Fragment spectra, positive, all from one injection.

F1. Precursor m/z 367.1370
83.0493, 2 "C5H7O+"
85.0650, 3 "C5H9O+"
93.0700, 2 "C7H9+"
95.0856, 2 "C7H11+"
99.0441, 5 "C5H7O2+"
107.0856, 2 "C8H11+"
109.0649, 3 "C7H9O+"
123.0805, 3
135.0804, 2
183.1017, 2 "C10H15O3+ loss of C6H9NaO5"
195.0629, 23 "C8H12NaO4+ loss of C8H12O4"
205.1225, 3 "C13H17O2+ loss of C3H7NaO6"
281.0997, 30 "C12H18NaO6+ loss of C4H6O2"
367.1364, 100 "C16H24NaO8+ precursor"
Composition C16H24NaO8+; not identified further. RT 8.1 min.

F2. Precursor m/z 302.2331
85.0649, 32 "C5H9O+"
95.0856, 14 "C7H11+"
107.0856, 26 "C8H11+ loss of C8H21NO4"
113.0597, 25 "C6H9O2+ loss of C10H23NO2"
119.0856, 12 "C9H11+ loss of C7H21NO4"
121.1012, 12
157.1013, 10 "C12H13+ loss of C4H19NO4"
159.1169, 22 "C12H15+ loss of C4H17NO4"
191.1431, 15 "C13H19O+ loss of C3H13NO3"
199.1481, 33 "C15H19+ loss of CH13NO4"
209.1537, 60 "C13H21O2+ loss of C3H11NO2"
217.1589, 46 "C15H21O+ loss of CH11NO3"
235.1694, 74 "C15H23O2+ loss of CH9NO2"
253.1799, 100 "C15H25O3+ loss of CH7NO"
Composition C16H32NO4+; not identified further. RT 8.1 min.

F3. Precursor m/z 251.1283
85.0286, 39 "C4H5O2+ loss of C10H14O2"
99.0441, 100 "C5H7O2+ loss of C9H12O2"
113.0597, 46 "C6H9O2+ loss of C8H10O2"
123.0805, 43
131.0856, 53 "C10H11+ loss of C4H8O4"
145.1013, 65 "C11H13+ loss of C3H6O4"
159.0806, 50 "C11H11O+ loss of C3H8O3"
173.0963, 82 "C12H13O+ loss of C2H6O3"
175.0755, 44 "C11H11O2+ loss of C3H8O2"
175.1118, 43 "C12H15O+ loss of C2H4O3"
191.1068, 55 "C12H15O2+ loss of C2H4O2"
201.0910, 44 "C13H13O2+ loss of CH6O2"
219.1018, 51 "C13H15O3+ loss of CH4O"
251.1276, 90 "C14H19O4+ precursor"
Likely formula C14H18O4 ([M+H]+, ion C14H19O4+). RT 8.1 min.

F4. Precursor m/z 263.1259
109.0648, 4 "C7H9O+ loss of C6H11NaO3"
121.1011, 4
123.0805, 5
125.0210, 27 "C4H6NaO3+ loss of C9H14O"
149.0962, 7
159.1169, 4 "C12H15+ loss of CH5NaO4"
161.0941, 21 "C9H14NaO+ loss of C4H6O3"
187.1118, 4 "C13H15O+ loss of H5NaO3"
189.0910, 4 "C12H13O2+ loss of CH7NaO2"
203.1066, 5 "C13H15O2+ loss of H5NaO2"
203.1432, 4
227.1433, 4
245.1534, 7
263.1252, 100 "C13H20NaO4+ precursor"
Likely formula C13H20O4 ([M+Na]+, ion C13H20NaO4+). RT 8.2 min.

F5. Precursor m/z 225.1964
81.0701, 9 "C6H9+ loss of C7H16N2O"
93.0699, 7 "C7H9+ loss of C6H16N2O"
95.0855, 7 "C7H11+ loss of C6H14N2O"
107.0855, 10 "C8H11+ loss of C5H14N2O"
110.0964, 8 "C7H12N+ loss of C6H13NO"
121.1012, 7
124.1121, 14 "C8H14N+ loss of C5H11NO"
138.1277, 10 "C9H16N+ loss of C4H9NO"
147.1168, 11 "C11H15+ loss of C2H10N2O"
151.1118, 7 "C10H15O+ loss of C3H10N2"
163.1481, 9 "C12H19+ loss of CH6N2O"
180.1747, 100 "C12H22N+ loss of CH3NO"
208.1695, 12 "C13H22NO+ loss of NH3"
225.1961, 6 "C13H25N2O+ precursor"
Composition C13H25N2O+; not identified further. RT 8.2 min.

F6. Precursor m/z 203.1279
83.0857, 100 "C6H11+ loss of C4H8O4"
93.0699, 6 "C7H9+ loss of C3H10O4"
95.0855, 4 "C7H11+ loss of C3H8O4"
97.0648, 3
111.0441, 3
111.0804, 76 "C7H11O+ loss of C3H8O3"
121.0648, 5 "C8H9O+ loss of C2H10O3"
125.0961, 5
129.0910, 5 "C7H13O2+ loss of C3H6O2"
139.0753, 37 "C8H11O2+ loss of C2H8O2"
143.1066, 16 "C8H15O2+ loss of C2H4O2"
157.0860, 36 "C8H13O3+ loss of C2H6O"
171.1015, 5 "C9H15O3+ loss of CH4O"
189.1121, 63 "C9H17O4+ loss of CH2"
Likely formula C10H18O4 ([M+H]+, ion C10H19O4+). Class: Fatty Acyls. RT 8.2 min.
Structure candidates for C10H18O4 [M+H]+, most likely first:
- 0.18 8-ethoxy-8-oxooctanoic acid, CCOC(=O)CCCCCCC(=O)O
- 0.13 Dimethyl suberate, COC(=O)CCCCCCC(=O)OC
- 0.09 Sebacic acid, O=C(O)CCCCCCCCC(=O)O
- 0.08 COC(=O)CCCCCCCC(=O)O
- 0.52 other

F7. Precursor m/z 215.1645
81.0701, 40 "C6H9+ loss of C6H14O3"
83.0857, 31 "C6H11+ loss of C6H12O3"
87.0806, 7 "C5H11O+ loss of C7H12O2"
93.0699, 12 "C7H9+ loss of C5H14O3"
95.0856, 100 "C7H11+ loss of C5H12O3"
97.0649, 8 "C6H9O+ loss of C6H14O2"
105.0700, 10 "C8H9+ loss of C4H14O3"
109.1013, 36 "C8H13+ loss of C4H10O3"
119.0856, 9 "C9H11+ loss of C3H12O3"
121.1012, 26
133.1012, 8
151.1482, 36
161.1326, 24 "C12H17+ loss of 3 H2O"
215.1648, 53 "C12H23O3+ precursor"
Level 3: related to the [M+H]+ ion of 3-Hydroxydecanoic acid, CCCCCCCC(O)CC(=O)O, with +C2H2 (+26.0157 Da). So [M+H]+ of C12H22O3. The link is tentative. RT 8.3 min.

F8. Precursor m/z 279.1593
99.0441, 29 "C5H7O2+ loss of C11H16O2"
119.0856, 26 "C9H11+ loss of C7H12O4"
123.0804, 39
135.0804, 25
147.0804, 28 "C10H11O+ loss of C6H12O3"
161.0961, 70 "C11H13O+ loss of C5H10O3"
163.0754, 100 "C10H11O2+ loss of C6H12O2"
181.0859, 97 "C10H13O3+ loss of C6H10O"
189.0909, 27 "C12H13O2+ loss of C4H10O2"
201.1274, 36 "C14H17O+ loss of C2H6O3"
221.1173, 71 "C13H17O3+ loss of C3H6O"
243.1382, 25 "C16H19O2+ loss of 2 H2O"
261.1487, 24 "C16H21O3+ loss of H2O"
279.1579, 64 "C16H23O4+ precursor"
Composition C16H23O4+; not identified further. RT 8.3 min.

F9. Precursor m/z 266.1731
105.0700, 5 "C8H9+ loss of C5H16NNaO3"
133.0648, 6 "C9H9O+ loss of C4H16NNaO2"
147.1169, 4 "C11H15+ loss of C2H10NNaO3"
149.0598, 6
157.1013, 6 "C12H13+ loss of CH12NNaO3"
171.1169, 12 "C13H15+ loss of H10NNaO3"
175.0755, 7
175.1117, 7 "C12H15O+ loss of CH10NNaO2"
189.1274, 6 "C13H17O+ loss of H8NNaO2"
199.1117, 6
217.1223, 8
249.1108, 11
249.1472, 8
266.1713, 100 "C13H25NNaO3+ precursor"
Likely formula C13H25NO3 ([M+Na]+, ion C13H25NNaO3+). Class: Fatty Acyls. Another ion of the same compound would help confirm this. RT 8.3 min.

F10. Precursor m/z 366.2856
81.0701, 17 "C6H9+"
97.0649, 11 "C6H9O+"
99.0441, 11 "C5H7O2+"
99.0805, 41 "C6H11O+"
101.0962, 12 "C6H13O+"
109.0648, 7 "C7H9O+"
115.0754, 34 "C6H11O2+"
117.0910, 22 "C6H13O2+"
123.0805, 7
157.1224, 100 "C9H17O2+"
175.1331, 10 "C9H19O3+ loss of C9H21NO3"
331.1905, 11
349.2020, 8
349.2587, 22 "C18H37O6+ loss of NH3"
Likely formula C18H36O6 ([M+NH4]+, ion C18H40NO6+). RT 8.3 min.
Structure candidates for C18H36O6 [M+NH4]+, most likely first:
- 0.07 CC1COC(C)COC(C)COC(C)COC(C)COC(C)CO1
- 0.04 1,5,9,13,17,21-hexaoxacyclotetracosane, C1COCCCOCCCOCCCOCCCOCCCOC1
- 0.04 C=CCOCC(C)OCC(C)OCC(C)OCC(C)OCC(C)O
- 0.85 other

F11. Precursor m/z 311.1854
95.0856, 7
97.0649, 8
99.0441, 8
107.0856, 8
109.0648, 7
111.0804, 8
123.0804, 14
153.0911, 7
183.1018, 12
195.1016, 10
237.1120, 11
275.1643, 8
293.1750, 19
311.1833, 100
Not annotated. RT 8.3 min.

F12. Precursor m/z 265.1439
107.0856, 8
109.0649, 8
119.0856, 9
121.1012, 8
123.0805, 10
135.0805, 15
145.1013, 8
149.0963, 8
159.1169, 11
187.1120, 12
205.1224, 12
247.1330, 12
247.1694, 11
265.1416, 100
Not annotated. RT 8.4 min.

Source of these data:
Source given for the study: environmental samples
Mass spectrometer: Q Exactive
Preparation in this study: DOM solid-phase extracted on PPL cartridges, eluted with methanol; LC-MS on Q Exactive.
Sample: material: seawater dissolved organic matter (PPL extract); setting: water depth 10 m; extract: PPL solid-phase extraction, methanol
Dataset: DOM - Patagonia Fjord
Repository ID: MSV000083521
